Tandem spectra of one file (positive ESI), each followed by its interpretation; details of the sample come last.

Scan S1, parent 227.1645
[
(55.055, 153) C4H7+
(67.055, 999) C5H7+
(69.070, 296) C5H9+
(79.055, 168) C6H7+
(81.070, 959) C6H9+
(83.086, 421) C6H11+
(90.977, 768)
(91.054, 687) C7H7+
(93.070, 528) C7H9+
(95.086, 810) C7H11+
(97.065, 160) C6H9O+
(107.086, 375) C8H11+
(109.101, 960) C8H13+
(121.101, 206)
(133.101, 414) C10H13+
(135.117, 253) C10H15+
(149.060, 270)
(149.133, 513) C11H17+
(159.117, 223) C12H15+
(163.965, 248)
(175.148, 328)
(195.138, 192) C12H19O2+
]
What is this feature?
The ion is C13H23O3+. (p = 1.00). RT = 4.3 min

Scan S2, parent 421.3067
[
(67.055, 142) C5H7+
(70.066, 216) C4H8N+
(72.081, 172) C4H10N+
(81.070, 195) C6H9+
(95.086, 163) C7H11+
(109.101, 102) C8H13+
(112.076, 101) C6H10NO+
(114.092, 999) C6H12NO+
(115.087, 86) C5H11N2O+
(131.118, 308) C6H15N2O+
(147.081, 85) C10H11O+
(149.096, 117) C10H13O+
(189.128, 109) C13H17O+
(245.190, 137) C17H25O+
(255.175, 175)
(263.082, 255)
(273.185, 110) C18H25O2+
(281.092, 143)
(309.087, 180)
(344.259, 133) C22H34NO2+
(403.296, 582) C24H39N2O3+
(404.299, 167)
]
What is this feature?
C24H41N2O4+; most likely C24H40N2O4 as [M+H]+. No structure assigned. (p = 0.80). RT = 4.3 min

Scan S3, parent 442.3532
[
(55.055, 43) C4H7+
(60.081, 188) C3H10N+
(69.070, 84) C5H9+
(81.070, 47) C6H9+
(83.086, 57) C6H11+
(85.029, 999) C4H5O2+
(95.086, 59) C7H11+
(109.101, 52) C8H13+
(144.102, 44) C7H14NO2+
(149.096, 196) C10H13O+
(189.128, 153) C13H17O+
(442.353, 364) C25H48NO5+ precursor
]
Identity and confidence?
[M+H]+ of CAR 18:1;O, C25H47NO5 (rule-based lipid annotation). Only the carbons, unsaturation and extra oxygens of the chain are known. RT = 4.3 min

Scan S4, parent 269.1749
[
(57.034, 181) C3H5O+
(67.055, 705) C5H7+
(69.070, 273) C5H9+
(72.045, 248)
(79.055, 281) C6H7+
(81.070, 999) C6H9+
(83.086, 263) C6H11+
(91.054, 229) C7H7+
(93.070, 760) C7H9+
(95.086, 305) C7H11+
(97.065, 217) C6H9O+
(107.086, 329) C8H11+
(109.101, 159) C8H13+
(121.101, 243)
(131.086, 232) C10H11+
(133.101, 284) C10H13+
(135.117, 252) C10H15+
(149.133, 504) C11H17+
(159.117, 599) C12H15+
(177.128, 356) C12H17O+
(195.138, 187) C12H19O2+
(269.175, 675) C15H25O4+ precursor
]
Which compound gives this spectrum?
The ion is C15H25O4+. (p = 1.00). RT = 4.3 min

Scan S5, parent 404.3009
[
(67.055, 785) C5H7+
(69.070, 264) C5H9+
(71.086, 340) C5H11+
(81.070, 730) C6H9+
(93.070, 460) C7H9+
(95.086, 363) C7H11+
(99.081, 252) C6H11O+
(107.086, 273) C8H11+
(109.101, 740) C8H13+
(114.092, 511)
(119.086, 237) C9H11+
(121.101, 254)
(131.118, 262)
(147.081, 256) C10H11O+
(149.133, 279) C11H17+
(155.107, 258) C9H15O2+
(173.118, 329) C9H17O3+
(229.144, 999) C12H21O4+
(269.175, 462)
(277.217, 266) C18H29O2+
(351.253, 335) C21H35O4+
(404.299, 308) C21H42NO6+ precursor
]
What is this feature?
The ion is C21H42NO6+. (p = 0.99). RT = 4.4 min

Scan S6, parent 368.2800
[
(60.081, 172) C3H10N+
(67.055, 52) C5H7+
(69.070, 41) C5H9+
(71.086, 43) C5H11+
(81.070, 95) C6H9+
(85.029, 999) C4H5O2+
(86.032, 45)
(95.086, 63) C7H11+
(107.086, 44) C8H11+
(109.101, 51) C8H13+
(123.117, 41) C9H15+
(133.101, 51) C10H13+
(151.112, 41) C10H15O+
(189.164, 62) C14H21+
(277.217, 47) C18H29O2+
(368.280, 450) C21H38NO4+ precursor
]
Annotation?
[M+H]+ of CAR 14:2, C21H37NO4 (rule-based lipid annotation). The chain is known only by its carbons and double bonds. RT = 4.4 min

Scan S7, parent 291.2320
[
(55.055, 210) C4H7+
(67.055, 285) C5H7+
(69.070, 183) C5H9+
(79.054, 644) C6H7+
(81.070, 471) C6H9+
(83.086, 163) C6H11+
(91.054, 197) C7H7+
(93.070, 999) C7H9+
(95.086, 389) C7H11+
(105.070, 163) C8H9+
(107.086, 807) C8H11+
(109.101, 259) C8H13+
(119.086, 220) C9H11+
(121.101, 738)
(131.086, 144) C10H11+
(133.101, 229) C10H13+
(135.117, 910) C10H15+
(147.117, 180) C11H15+
(149.133, 541) C11H17+
(159.117, 202) C12H15+
(259.205, 145) C18H27O+
(291.232, 567) C19H31O2+ precursor
]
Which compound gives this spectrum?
The ion is C19H31O2+. Class: Fatty Acyls. (p = 1.00). RT = 4.4 min

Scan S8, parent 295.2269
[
(67.055, 656) C5H7+
(71.086, 999) C5H11+
(79.055, 296) C6H7+
(81.070, 577) C6H9+
(83.086, 327) C6H11+
(93.070, 408) C7H9+
(95.086, 424) C7H11+
(97.101, 545) C7H13+
(99.081, 681) C6H11O+
(107.086, 419) C8H11+
(109.101, 350) C8H13+
(119.086, 234) C9H11+
(121.101, 237)
(125.096, 512) C8H13O+
(133.101, 258) C10H13+
(135.117, 332) C10H15+
(151.112, 666) C10H15O+
(161.133, 306) C12H17+
(163.112, 308) C11H15O+
(179.143, 263) C12H19O+
(189.112, 250)
(277.217, 859) C18H29O2+
]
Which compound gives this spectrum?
The ion is C18H31O3+. (p = 1.00). RT = 4.5 min

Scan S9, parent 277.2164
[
(67.055, 295) C5H7+
(69.070, 186) C5H9+
(71.086, 237) C5H11+
(79.054, 214) C6H7+
(81.070, 483) C6H9+
(91.054, 152) C7H7+
(93.070, 261) C7H9+
(95.086, 468) C7H11+
(107.086, 207) C8H11+
(109.101, 235) C8H13+
(119.086, 212) C9H11+
(121.101, 306)
(135.117, 333) C10H15+
(147.117, 204) C11H15+
(149.133, 199) C11H17+
(151.112, 155) C10H15O+
(157.050, 141)
(163.112, 200) C11H15O+
(217.032, 236)
(229.052, 198)
(259.206, 134) C18H27O+
(277.217, 999) C18H29O2+ precursor
]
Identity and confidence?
The ion is C18H29O2+. Class: Fatty Acyls. (p = 1.00). RT = 4.5 min

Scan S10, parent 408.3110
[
(95.086, 55) C7H11+
(107.086, 65) C8H11+
(109.101, 71) C8H13+
(145.101, 423) C11H13+
(147.117, 74) C11H15+
(149.133, 160) C11H17+
(199.148, 84) C15H19+
(201.164, 76) C15H21+
(213.164, 66) C16H21+
(215.180, 123) C16H23+
(245.154, 58)
(309.258, 999) C23H33+
(310.261, 263)
(319.242, 76)
(337.253, 231) C24H33O+
(338.256, 61)
(355.263, 709) C24H35O2+
(356.267, 200)
(373.274, 630) C24H37O3+
(374.277, 193)
(376.260, 101)
(391.285, 168) C24H39O4+
]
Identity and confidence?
Formula C24H38O4, ion [M+NH4]+. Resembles 12-Ketolithocholic acid (CC(CCC(=O)O)C1CCC2C3CCC4CC(O)CCC4(C)C3CC(=O)C12C) but not peak for peak; possibly an isomer. Belongs to Steroids and steroid derivatives. RT = 4.5 min

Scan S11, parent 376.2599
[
(57.070, 104) C4H9+
(67.055, 5) C5H7+
(81.070, 5) C6H9+
(95.086, 8) C7H11+
(120.081, 6) C8H10N+
(125.071, 6) C6H9N2O+
(126.055, 12) C6H8NO2+
(151.076, 5) C9H11O2+
(191.106, 6) C12H15O2+
(209.129, 65) C11H17N2O2+
(210.113, 10) C11H16NO3+
(210.132, 6)
(218.129, 11) C12H16N3O+
(219.113, 10) C12H15N2O2+
(275.176, 23) C16H23N2O2+
(292.202, 51) C16H26N3O2+
(293.186, 85) C16H25N2O3+
(294.190, 15)
(302.187, 124) C17H24N3O2+
(303.190, 23)
(358.249, 16) C21H32N3O2+
(376.260, 999) C21H34N3O3+ precursor
]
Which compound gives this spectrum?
The ion is C21H34N3O3+. (p = 0.93). RT = 4.5 min

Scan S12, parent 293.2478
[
(67.055, 694) C5H7+
(69.070, 98) C5H9+
(79.055, 77) C6H7+
(81.070, 999) C6H9+
(83.086, 73) C6H11+
(93.070, 131) C7H9+
(95.086, 997) C7H11+
(96.089, 69)
(107.086, 119) C8H11+
(109.101, 444) C8H13+
(121.101, 138)
(123.117, 225) C9H15+
(131.086, 80) C10H11+
(135.117, 124) C10H15+
(137.133, 133) C10H17+
(149.133, 78) C11H17+
(151.148, 67) C11H19+
(159.117, 81) C12H15+
(173.133, 108)
(243.211, 87) C18H27+
(261.222, 70) C18H29O+
(293.248, 115) C19H33O2+ precursor
]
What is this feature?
The ion is C19H33O2+. Class: Fatty Acyls. (p = 1.00). RT = 4.6 min

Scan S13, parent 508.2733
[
(81.070, 57) C6H9+
(95.086, 46) C7H11+
(107.086, 40) C8H11+
(109.101, 56) C8H13+
(121.101, 45)
(123.117, 77) C9H15+
(126.022, 452) C2H8NO3S+
(135.117, 53) C10H15+
(149.096, 58) C10H13O+
(149.133, 51) C11H17+
(151.076, 999) C9H11O2+
(152.079, 85)
(177.091, 59) C11H13O2+
(177.128, 53) C12H17O+
(191.107, 278) C12H15O2+
(205.123, 113) C13H17O2+
(222.080, 44) C8H16NO4S+
(234.080, 75) C9H16NO4S+
(358.205, 52) C18H32NO4S+
]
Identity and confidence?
C27H42NO6S+; most likely C27H41NO6S as [M+H]+. No structure assigned. Class: Prenol lipids. (p = 0.91). RT = 4.6 min.
Candidates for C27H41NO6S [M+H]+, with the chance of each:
  CC(=CCCC1(C)CCc2cc(O)c(C)c(C)c2O1)CCC=C(C)CCC(=O)NCCS(=O)(=O)O (in silico) (21%)
  not listed (79%)

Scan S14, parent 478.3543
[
(81.070, 63) C6H9+
(95.086, 75) C7H11+
(104.107, 51)
(107.086, 80) C8H11+
(109.101, 110) C8H13+
(121.101, 46)
(123.117, 49) C9H15+
(125.096, 123) C8H13O+
(127.112, 46) C8H15O+
(133.101, 112) C10H13+
(143.107, 284) C8H15O2+
(145.101, 46) C11H13+
(147.117, 52) C11H15+
(149.096, 65) C10H13O+
(151.076, 701) C9H11O2+
(152.079, 60)
(159.117, 77) C12H15+
(165.091, 47) C10H13O2+
(191.107, 999) C12H15O2+
(192.110, 91)
(201.164, 66) C15H21+
(205.123, 195) C13H17O2+
]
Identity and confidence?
C28H48NO5+; most likely C28H44O5 as [M+NH4]+. No structure assigned. Class: Prenol lipids. (p = 0.99). RT = 4.6 min

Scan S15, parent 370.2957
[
(60.081, 127) C3H10N+
(85.029, 999) C4H5O2+
(86.032, 44)
(147.117, 91) C11H15+
(268.264, 46) C17H34NO+
(311.223, 47) C18H31O4+
(325.253, 57)
(370.296, 294) C21H40NO4+ precursor
]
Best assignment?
Lipid: CAR 14:1 (C21H39NO4, [M+H]+). RT = 4.6 min

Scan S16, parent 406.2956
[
(81.070, 65) C6H9+
(95.086, 74) C7H11+
(109.101, 49) C8H13+
(126.022, 149)
(133.101, 49) C10H13+
(145.101, 145) C11H13+
(147.117, 363) C11H15+
(159.117, 60) C12H15+
(161.133, 62) C12H17+
(199.148, 57) C15H19+
(307.242, 95) C23H31+
(325.253, 744) C23H33O+
(326.256, 184)
(335.237, 88) C24H31O+
(353.248, 212) C24H33O2+
(354.252, 53)
(355.264, 248)
(371.259, 999) C24H35O3+
(372.262, 265)
(373.275, 112)
(389.269, 178) C24H37O4+
(390.272, 63)
]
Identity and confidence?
C24H40NO4+; most likely C24H36O4 as [M+NH4]+. No structure assigned. Class: Steroids and steroid derivatives. (p = 0.98). RT = 4.6 min.
Candidates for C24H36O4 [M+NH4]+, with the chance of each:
  3,12-Diketocholanic acid, CC(CCC(=O)O)C1CCC2C3CCC4CC(=O)CCC4(C)C3CC(=O)C12C (45%)
  3,7-Diketocholanic acid, CC(CCC(=O)O)C1CCC2C3C(=O)CC4CC(=O)CCC4(C)C3CCC12C (7%)
  not listed (48%)

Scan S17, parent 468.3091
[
(60.081, 48) C3H10N+
(86.097, 177) C5H12N+
(104.107, 928) C5H14NO+
(105.110, 45)
(125.000, 61) C2H6O4P+
(184.074, 999) C5H15NO4P+
(185.077, 40)
(405.312, 80)
(468.309, 74) C22H47NO7P+ precursor
]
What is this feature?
Fragments are those of a lysophosphatidylcholine. Mass fits LPC 14:0, C22H46NO7P, as [M+H]+. RT = 4.6 min

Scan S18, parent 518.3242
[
(86.097, 119) C5H12N+
(104.107, 157) C5H14NO+
(125.000, 41) C2H6O4P+
(184.074, 999) C5H15NO4P+
(185.077, 58)
]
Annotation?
Level 3: LPC 18:3 | C26H48NO7P | [M+H]+. The chain is known only by its carbons and double bonds. RT = 4.6 min

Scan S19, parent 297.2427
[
(67.055, 480) C5H7+
(69.070, 239) C5H9+
(71.086, 919) C5H11+
(81.070, 768) C6H9+
(83.086, 216) C6H11+
(93.070, 233) C7H9+
(95.086, 714) C7H11+
(97.101, 232) C7H13+
(99.081, 607) C6H11O+
(107.086, 237) C8H11+
(109.101, 505) C8H13+
(121.101, 284)
(123.117, 177) C9H15+
(135.117, 334) C10H15+
(147.117, 573) C11H15+
(153.128, 224) C10H17O+
(163.112, 216) C11H15O+
(165.128, 199) C11H17O+
(261.222, 387) C18H29O+
(279.232, 999) C18H31O2+
(280.264, 376)
(282.279, 298)
]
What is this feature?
The ion is C18H33O3+. (p = 1.00). RT = 4.7 min

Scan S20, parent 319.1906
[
(60.045, 372)
(69.070, 191) C5H9+
(71.086, 120) C5H11+
(81.070, 151) C6H9+
(83.086, 147) C6H11+
(91.892, 137)
(93.070, 181) C7H9+
(95.049, 94) C6H7O+
(95.086, 180) C7H11+
(97.101, 159) C7H13+
(99.081, 95) C6H11O+
(109.101, 175) C8H13+
(121.101, 100)
(135.117, 115) C10H15+
(149.096, 137) C10H13O+
(165.091, 999) C10H13O2+
(166.095, 115)
(197.190, 211)
(203.107, 144) C13H15O2+
(205.123, 94) C13H17O2+
(300.204, 101)
(301.180, 110) C19H25O3+
]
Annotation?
C19H27O4+; most likely C19H26O4 as [M+H]+. No structure assigned. (p = 0.92). RT = 4.7 min.
Candidates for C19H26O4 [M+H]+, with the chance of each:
  CC(=CCCC1(C)CCc2c(C)c(O)c(C)c(C)c2O1)C(=O)O (in silico) (12%)
  CCOC(=O)C=CCCC1(C)CCc2cc(O)c(C)c(C)c2O1 (6%)
  Cc1c(C)c2c(c(C)c1O)CCC(C)(C(=O)OC1CCCC1)O2 (5%)
  COC(=O)C=CCC1(C)CCc2c(C)c(OC)c(C)c(C)c2O1 (4%)
  not listed (73%)

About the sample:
Organism: Mus musculus
MS platform: Q Exactive
Run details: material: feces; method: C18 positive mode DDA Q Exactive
Dataset: Maternal Infant Mouse Antibiotics
Accession: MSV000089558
